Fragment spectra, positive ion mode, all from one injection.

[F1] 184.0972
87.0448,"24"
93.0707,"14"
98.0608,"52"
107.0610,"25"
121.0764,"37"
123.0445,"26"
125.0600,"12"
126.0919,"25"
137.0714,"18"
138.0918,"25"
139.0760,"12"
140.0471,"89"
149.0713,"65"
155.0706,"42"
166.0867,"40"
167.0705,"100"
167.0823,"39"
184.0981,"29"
Composition C9H14NO3+; not identified further. It comes off at 3.5 min.
Assigned peaks: 87.0448 C4H7O2+ (C5H7NO lost); 93.0707 C7H9+ (C2H5NO3 lost); 98.0608 C5H8NO+ (C4H6O2 lost); 123.0445 C7H7O2+ (C2H7NO lost); 125.0600 C7H9O2+ (C2H5NO lost); 126.0919 C7H12NO+ (C2H2O2 lost); 138.0918 C8H12NO+ (CH2O2 lost); 139.0760 C8H11O2+ (CH3NO lost); 140.0471 C7H8O3+•; 155.0706 C8H11O3+ (CH3N lost); 166.0867 C9H12NO2+ (H2O lost); 167.0705 C9H11O3+ (NH3 lost); 184.0981 precursor

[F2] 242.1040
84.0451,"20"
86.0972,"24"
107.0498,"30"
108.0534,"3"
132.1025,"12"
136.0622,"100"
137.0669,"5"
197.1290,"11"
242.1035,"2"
C12H12N5O+; most likely C12H11N5O as [M+H]+. No structure assigned. Class: Imidazopyrimidines. It comes off at 3.7 min.
Assigned peaks: 84.0451 C4H6NO+ (C8H6N4 lost); 107.0498 C7H7O+ (C5H5N5 lost); 136.0622 C5H6N5+ (C7H6O lost); 242.1035 precursor

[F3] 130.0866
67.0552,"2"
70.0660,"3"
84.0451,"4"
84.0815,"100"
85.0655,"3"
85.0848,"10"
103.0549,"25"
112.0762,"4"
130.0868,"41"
Composition C6H12NO2+; not identified further. It comes off at 2.4 min.
Assigned peaks: 84.0451 C4H6NO+ (C2H6O lost); 84.0815 C5H10N+ (CH2O2 lost); 130.0868 precursor

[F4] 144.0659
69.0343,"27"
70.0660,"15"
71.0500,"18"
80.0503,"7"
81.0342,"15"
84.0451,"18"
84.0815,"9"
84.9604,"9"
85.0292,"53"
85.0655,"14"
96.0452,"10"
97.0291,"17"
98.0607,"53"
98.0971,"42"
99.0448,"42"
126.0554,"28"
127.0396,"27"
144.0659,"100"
Composition C6H10NO3+; not identified further. It comes off at 3.9 min.
Assigned peaks: 69.0343 C4H5O+ (C2H5NO2 lost); 70.0660 C4H8N+ (C2H2O3 lost); 71.0500 C4H7O+ (C2H3NO2 lost); 80.0503 C5H6N+ (CH2O2 + H2O lost); 81.0342 C5H5O+ (CH5NO2 lost); 84.0451 C4H6NO+ (C2H4O2 lost); 85.0292 C4H5O2+ (C2H5NO lost); 85.0655 C5H9O+ (CHNO2 lost); 96.0452 C5H6NO+ (CH4O2 lost); 97.0291 C5H5O2+ (CH5NO lost); 98.0607 C5H8NO+ (CH2O2 lost); 99.0448 C5H7O2+ (CH3NO lost); 126.0554 C6H8NO2+ (H2O lost); 127.0396 C6H7O3+ (NH3 lost); 144.0659 precursor

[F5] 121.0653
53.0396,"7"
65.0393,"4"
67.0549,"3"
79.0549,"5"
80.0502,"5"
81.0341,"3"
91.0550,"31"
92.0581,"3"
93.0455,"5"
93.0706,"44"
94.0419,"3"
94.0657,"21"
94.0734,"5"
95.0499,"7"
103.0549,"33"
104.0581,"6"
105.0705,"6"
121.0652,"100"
Composition C8H9O+; not identified further. It comes off at 3.0 min.
Assigned peaks: 53.0396 C4H5+ (C4H4O lost); 65.0393 C5H5+ (C3H4O lost); 67.0549 C5H7+ (C3H2O lost); 79.0549 C6H7+ (C2H2O lost); 81.0341 C5H5O+ (C3H4 lost); 91.0550 C7H7+ (CH2O lost); 93.0706 C7H9+ (CO lost); 95.0499 C6H7O+ (C2H2 lost); 103.0549 C8H7+ (H2O lost); 121.0652 precursor

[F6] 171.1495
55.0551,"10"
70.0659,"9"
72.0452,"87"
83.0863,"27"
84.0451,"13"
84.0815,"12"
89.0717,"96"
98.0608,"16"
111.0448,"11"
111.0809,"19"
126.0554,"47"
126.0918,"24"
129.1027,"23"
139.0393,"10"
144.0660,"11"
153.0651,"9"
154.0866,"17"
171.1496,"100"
C9H19N2O+; most likely C9H18N2O as [M+H]+. No structure assigned. It comes off at 3.1 min.
Assigned peaks: 55.0551 C4H7+ (C5H12N2O lost); 70.0659 C4H8N+ (C5H11NO lost); 72.0452 C3H6NO+ (C6H13N lost); 83.0863 C6H11+ (C3H8N2O lost); 84.0451 C4H6NO+ (C5H13N lost); 84.0815 C5H10N+ (C4H9NO lost); 89.0717 C3H9N2O+ (C6H10 lost); 98.0608 C5H8NO+ (C4H11N lost); 111.0809 C7H11O+ (C2H8N2 lost); 126.0918 C7H12NO+ (C2H7N lost); 129.1027 C6H13N2O+ (C3H6 lost); 171.1496 precursor
Chance of each structure for C9H18N2O [M+H]+: 19% 3-Cyclohexyl-1,1-dimethylurea, CN(C)C(=O)NC1CCCCC1; 81% not listed

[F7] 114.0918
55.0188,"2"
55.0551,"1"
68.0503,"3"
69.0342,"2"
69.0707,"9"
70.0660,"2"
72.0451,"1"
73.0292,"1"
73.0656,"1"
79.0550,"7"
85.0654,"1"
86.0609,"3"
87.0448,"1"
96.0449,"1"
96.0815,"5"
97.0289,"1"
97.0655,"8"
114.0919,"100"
Composition C6H12NO+; not identified further. It comes off at 3.8 min.
Assigned peaks: 55.0188 C3H3O+ (C3H9N lost); 55.0551 C4H7+ (C2H5NO lost); 68.0503 C4H6N+ (C2H6O lost); 69.0342 C4H5O+ (C2H7N lost); 69.0707 C5H9+ (CH3NO lost); 70.0660 C4H8N+ (C2H4O lost); 72.0451 C3H6NO+ (C3H6 lost); 73.0656 C4H9O+ (C2H3N lost); 79.0550 C6H7+ (H2O + NH3 lost); 85.0654 C5H9O+ (CH3N lost); 86.0609 C4H8NO+ (C2H4 lost); 96.0815 C6H10N+ (H2O lost); 97.0655 C6H9O+ (NH3 lost); 114.0919 precursor

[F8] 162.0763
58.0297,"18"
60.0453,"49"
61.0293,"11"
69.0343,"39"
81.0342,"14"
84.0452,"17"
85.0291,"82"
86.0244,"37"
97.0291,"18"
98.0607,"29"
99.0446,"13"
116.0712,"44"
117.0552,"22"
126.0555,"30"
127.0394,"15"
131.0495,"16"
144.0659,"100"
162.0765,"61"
Composition C6H12NO4+; not identified further. It comes off at 4.0 min.
Assigned peaks: 58.0297 C2H4NO+ (C4H8O3 lost); 60.0453 C2H6NO+ (C4H6O3 lost); 61.0293 C2H5O2+ (C4H7NO2 lost); 69.0343 C4H5O+ (C2H7NO3 lost); 81.0342 C5H5O+ (CH7NO3 lost); 84.0452 C4H6NO+ (C2H6O3 lost); 85.0291 C4H5O2+ (C2H7NO2 lost); 86.0244 C3H4NO2+ (C3H8O2 lost); 97.0291 C5H5O2+ (CH7NO2 lost); 98.0607 C5H8NO+ (CH2O2 + H2O lost); 99.0446 C5H7O2+ (CH5NO2 lost); 116.0712 C5H10NO2+ (CH2O2 lost); 117.0552 C5H9O3+ (CH3NO lost); 126.0555 C6H8NO2+ (2 H2O lost); 127.0394 C6H7O3+ (H2O + NH3 lost); 144.0659 C6H10NO3+ (H2O lost); 162.0765 precursor
Chance of each structure: 11% 2-amino-3,4,5,6-tetrahydroxyhexanal, NC(C=O)C(O)C(O)C(O)CO as [M+H-H2O]+; 5% Glucosamine, NC1C(O)OC(CO)C(O)C1O as [M+H-H2O]+; 3% 3-amino-2,3-dideoxy-scyllo-inosose, NC1CC(=O)C(O)C(O)C1O as [M+H]+; 81% not listed

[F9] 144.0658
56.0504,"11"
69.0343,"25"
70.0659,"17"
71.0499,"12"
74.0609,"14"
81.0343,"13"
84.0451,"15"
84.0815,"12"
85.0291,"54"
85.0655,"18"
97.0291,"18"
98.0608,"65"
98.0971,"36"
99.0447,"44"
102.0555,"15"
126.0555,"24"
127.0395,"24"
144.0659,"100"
Composition C6H10NO3+; not identified further. It comes off at 3.2 min.
Assigned peaks: 56.0504 C3H6N+ (C3H4O3 lost); 69.0343 C4H5O+ (C2H5NO2 lost); 70.0659 C4H8N+ (C2H2O3 lost); 71.0499 C4H7O+ (C2H3NO2 lost); 74.0609 C3H8NO+ (C3H2O2 lost); 81.0343 C5H5O+ (CH5NO2 lost); 84.0451 C4H6NO+ (C2H4O2 lost); 85.0291 C4H5O2+ (C2H5NO lost); 85.0655 C5H9O+ (CHNO2 lost); 97.0291 C5H5O2+ (CH5NO lost); 98.0608 C5H8NO+ (CH2O2 lost); 99.0447 C5H7O2+ (CH3NO lost); 102.0555 C4H8NO2+ (C2H2O lost); 126.0555 C6H8NO2+ (H2O lost); 127.0395 C6H7O3+ (NH3 lost); 144.0659 precursor

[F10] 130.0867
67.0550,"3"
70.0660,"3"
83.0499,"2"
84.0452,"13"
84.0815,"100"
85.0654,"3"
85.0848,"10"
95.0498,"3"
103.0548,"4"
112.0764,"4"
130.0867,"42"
Composition C6H12NO2+; not identified further. It comes off at 3.9 min.
Assigned peaks: 84.0452 C4H6NO+ (C2H6O lost); 84.0815 C5H10N+ (CH2O2 lost); 130.0867 precursor

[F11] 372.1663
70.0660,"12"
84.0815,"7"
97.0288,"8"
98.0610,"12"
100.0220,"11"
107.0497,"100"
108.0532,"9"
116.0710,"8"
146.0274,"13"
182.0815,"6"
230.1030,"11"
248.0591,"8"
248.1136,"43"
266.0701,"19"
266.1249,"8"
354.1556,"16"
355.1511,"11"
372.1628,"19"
Composition C17H26NO8+; not identified further. It comes off at 3.5 min.
Assigned peaks: 70.0660 C4H8N+; 84.0815 C5H10N+; 97.0288 C5H5O2+; 98.0610 C5H8NO+; 107.0497 C7H7O+; 116.0710 C5H10NO2+; 182.0815 C9H12NO3+ (C8H14O5 lost); 230.1030 C10H16NO5+ (C7H10O3 lost); 248.1136 C10H18NO6+ (C7H8O2 lost); 266.1249 C10H20NO7+ (C7H6O lost); 354.1556 C17H24NO7+ (H2O lost)

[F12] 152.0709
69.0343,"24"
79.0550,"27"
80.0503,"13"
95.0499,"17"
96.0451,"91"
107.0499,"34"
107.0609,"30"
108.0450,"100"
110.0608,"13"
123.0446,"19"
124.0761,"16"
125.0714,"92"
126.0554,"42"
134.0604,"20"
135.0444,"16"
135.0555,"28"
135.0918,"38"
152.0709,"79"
Composition C8H10NO2+; not identified further. It comes off at 3.5 min.
Assigned peaks: 69.0343 C4H5O+ (C4H5NO lost); 79.0550 C6H7+ (C2H3NO2 lost); 80.0503 C5H6N+ (C3H4O2 lost); 95.0499 C6H7O+ (C2H3NO lost); 96.0451 C5H6NO+ (C3H4O lost); 107.0499 C7H7O+ (CH3NO lost); 108.0450 C6H6NO+ (C2H4O lost); 110.0608 C6H8NO+ (C2H2O lost); 123.0446 C7H7O2+ (CH3N lost); 124.0761 C7H10NO+ (CO lost); 126.0554 C6H8NO2+ (C2H2 lost); 134.0604 C8H8NO+ (H2O lost); 135.0444 C8H7O2+ (NH3 lost); 152.0709 precursor

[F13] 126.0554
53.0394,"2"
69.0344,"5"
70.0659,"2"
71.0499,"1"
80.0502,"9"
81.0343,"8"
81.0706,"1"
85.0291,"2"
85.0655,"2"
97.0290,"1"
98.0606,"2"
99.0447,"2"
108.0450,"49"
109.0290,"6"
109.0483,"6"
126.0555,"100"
Composition C6H8NO2+; not identified further. It comes off at 3.0 min.
Assigned peaks: 69.0344 C4H5O+ (C2H3NO lost); 80.0502 C5H6N+ (CH2O2 lost); 81.0343 C5H5O+ (CH3NO lost); 85.0291 C4H5O2+ (C2H3N lost); 108.0450 C6H6NO+ (H2O lost); 109.0290 C6H5O2+ (NH3 lost); 126.0555 precursor

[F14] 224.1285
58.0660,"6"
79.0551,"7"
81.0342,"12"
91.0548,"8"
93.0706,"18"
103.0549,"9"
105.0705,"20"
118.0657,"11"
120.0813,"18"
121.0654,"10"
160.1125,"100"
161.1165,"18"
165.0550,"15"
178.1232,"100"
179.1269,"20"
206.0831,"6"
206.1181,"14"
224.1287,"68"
Composition C12H18NO3+; not identified further. Class: Carboxylic acids and derivatives. It comes off at 3.7 min.
Assigned peaks: 58.0660 C3H8N+ (C9H10O3 lost); 79.0551 C6H7+ (C6H11NO3 lost); 81.0342 C5H5O+ (C7H13NO2 lost); 91.0548 C7H7+ (C5H11NO3 lost); 93.0706 C7H9+ (C5H9NO3 lost); 103.0549 C8H7+ (C4H11NO3 lost); 105.0705 C8H9+ (C4H9NO3 lost); 118.0657 C8H8N+ (C4H10O3 lost); 120.0813 C8H10N+ (C4H8O3 lost); 121.0654 C8H9O+ (C4H9NO2 lost); 160.1125 C11H14N+ (CH2O2 + H2O lost); 165.0550 C9H9O3+ (C3H9N lost); 178.1232 C11H16NO+ (CH2O2 lost); 206.1181 C12H16NO2+ (H2O lost); 224.1287 precursor

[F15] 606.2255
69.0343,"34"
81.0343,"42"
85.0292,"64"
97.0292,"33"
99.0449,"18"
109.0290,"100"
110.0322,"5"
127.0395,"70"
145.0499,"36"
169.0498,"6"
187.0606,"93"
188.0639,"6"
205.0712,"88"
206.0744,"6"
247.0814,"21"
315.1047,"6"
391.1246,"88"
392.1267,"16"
C22H40NO18+; most likely C22H36O18 as [M+NH4]+. No structure assigned. It comes off at 2.6 min.
Assigned peaks: 69.0343 C4H5O+; 81.0343 C5H5O+; 85.0292 C4H5O2+; 97.0292 C5H5O2+; 99.0449 C5H7O2+; 109.0290 C6H5O2+; 127.0395 C6H7O3+; 145.0499 C6H9O4+; 169.0498 C8H9O4+; 187.0606 C8H11O5+; 205.0712 C8H13O6+

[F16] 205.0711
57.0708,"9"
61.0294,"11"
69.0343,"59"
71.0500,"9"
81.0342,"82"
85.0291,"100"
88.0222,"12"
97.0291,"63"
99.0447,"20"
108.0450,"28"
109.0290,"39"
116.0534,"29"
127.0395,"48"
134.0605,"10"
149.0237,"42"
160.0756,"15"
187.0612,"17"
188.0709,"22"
Composition C8H13O6+; not identified further. It comes off at 4.2 min.
Assigned peaks: 57.0708 C4H9+ (C4H4O6 lost); 61.0294 C2H5O2+ (C6H8O4 lost); 69.0343 C4H5O+ (C4H8O5 lost); 71.0500 C4H7O+ (C4H6O5 lost); 81.0342 C5H5O+ (C3H8O5 lost); 85.0291 C4H5O2+ (C4H8O4 lost); 97.0291 C5H5O2+ (C3H8O4 lost); 99.0447 C5H7O2+ (C3H6O4 lost); 109.0290 C6H5O2+ (C2H8O4 lost); 127.0395 C6H7O3+ (C2H6O3 lost); 187.0612 C8H11O5+ (H2O lost)

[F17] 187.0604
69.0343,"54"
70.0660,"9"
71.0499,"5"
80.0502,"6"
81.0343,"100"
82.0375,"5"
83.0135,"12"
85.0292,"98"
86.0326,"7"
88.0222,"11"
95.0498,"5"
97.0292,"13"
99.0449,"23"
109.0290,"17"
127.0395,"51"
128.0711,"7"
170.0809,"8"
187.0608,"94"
Composition C8H11O5+; not identified further. It comes off at 3.5 min.
Assigned peaks: 69.0343 C4H5O+ (C4H6O4 lost); 71.0499 C4H7O+ (C4H4O4 lost); 81.0343 C5H5O+ (C3H6O4 lost); 83.0135 C4H3O2+ (C4H8O3 lost); 85.0292 C4H5O2+ (C4H6O3 lost); 95.0498 C6H7O+ (C2H4O4 lost); 97.0292 C5H5O2+ (C3H6O3 lost); 99.0449 C5H7O2+ (C3H4O3 lost); 109.0290 C6H5O2+ (C2H6O3 lost); 127.0395 C6H7O3+ (C2H4O2 lost); 187.0608 precursor

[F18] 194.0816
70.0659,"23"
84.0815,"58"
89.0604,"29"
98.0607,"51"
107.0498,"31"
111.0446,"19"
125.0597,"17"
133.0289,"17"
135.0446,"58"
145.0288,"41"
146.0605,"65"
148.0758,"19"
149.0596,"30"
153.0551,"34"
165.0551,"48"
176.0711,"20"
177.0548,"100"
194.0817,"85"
Composition C10H12NO3+; not identified further. It comes off at 3.9 min.
Assigned peaks: 70.0659 C4H8N+ (C6H4O3 lost); 89.0604 C4H9O2+ (C6H3NO lost); 98.0607 C5H8NO+ (C5H4O2 lost); 107.0498 C7H7O+ (C3H5NO2 lost); 111.0446 C6H7O2+ (C4H5NO lost); 125.0597 C7H9O2+ (C3H3NO lost); 133.0289 C8H5O2+ (C2H7NO lost); 135.0446 C8H7O2+ (C2H5NO lost); 145.0288 C9H5O2+ (CH7NO lost); 146.0605 C9H8NO+ (CH4O2 lost); 148.0758 C9H10NO+ (CH2O2 lost); 149.0596 C9H9O2+ (CH3NO lost); 153.0551 C8H9O3+ (C2H3N lost); 165.0551 C9H9O3+ (CH3N lost); 176.0711 C10H10NO2+ (H2O lost); 177.0548 C10H9O3+ (NH3 lost); 194.0817 precursor

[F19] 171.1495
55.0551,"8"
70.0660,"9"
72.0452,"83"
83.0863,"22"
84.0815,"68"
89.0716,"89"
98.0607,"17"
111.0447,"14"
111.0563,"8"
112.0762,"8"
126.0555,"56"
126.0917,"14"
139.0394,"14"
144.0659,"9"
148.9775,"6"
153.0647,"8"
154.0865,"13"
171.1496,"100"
C9H19N2O+; most likely C9H18N2O as [M+H]+. No structure assigned. It comes off at 3.9 min.
Assigned peaks: 55.0551 C4H7+ (C5H12N2O lost); 70.0660 C4H8N+ (C5H11NO lost); 72.0452 C3H6NO+ (C6H13N lost); 83.0863 C6H11+ (C3H8N2O lost); 84.0815 C5H10N+ (C4H9NO lost); 89.0716 C3H9N2O+ (C6H10 lost); 98.0607 C5H8NO+ (C4H11N lost); 112.0762 C6H10NO+ (C3H9N lost); 126.0917 C7H12NO+ (C2H7N lost); 171.1496 precursor
Chance of each structure for C9H18N2O [M+H]+: 19% 3-Cyclohexyl-1,1-dimethylurea, CN(C)C(=O)NC1CCCCC1; 81% not listed

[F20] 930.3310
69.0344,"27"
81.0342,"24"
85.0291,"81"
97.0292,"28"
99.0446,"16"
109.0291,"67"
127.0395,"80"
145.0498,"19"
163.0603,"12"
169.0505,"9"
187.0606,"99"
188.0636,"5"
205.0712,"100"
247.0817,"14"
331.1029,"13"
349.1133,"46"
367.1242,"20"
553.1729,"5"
C34H60NO28+; most likely C34H56O28 as [M+NH4]+. No structure assigned. Class: Organooxygen compounds. It comes off at 2.7 min.
Assigned peaks: 69.0344 C4H5O+; 81.0342 C5H5O+; 85.0291 C4H5O2+; 97.0292 C5H5O2+; 99.0446 C5H7O2+; 109.0291 C6H5O2+; 127.0395 C6H7O3+; 145.0498 C6H9O4+; 163.0603 C6H11O5+; 169.0505 C8H9O4+; 187.0606 C8H11O5+; 205.0712 C8H13O6+; 247.0817 C10H15O7+

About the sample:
Organism: Cyrtopodium glutiniferum
Instrument: Q Exactive Plus
Study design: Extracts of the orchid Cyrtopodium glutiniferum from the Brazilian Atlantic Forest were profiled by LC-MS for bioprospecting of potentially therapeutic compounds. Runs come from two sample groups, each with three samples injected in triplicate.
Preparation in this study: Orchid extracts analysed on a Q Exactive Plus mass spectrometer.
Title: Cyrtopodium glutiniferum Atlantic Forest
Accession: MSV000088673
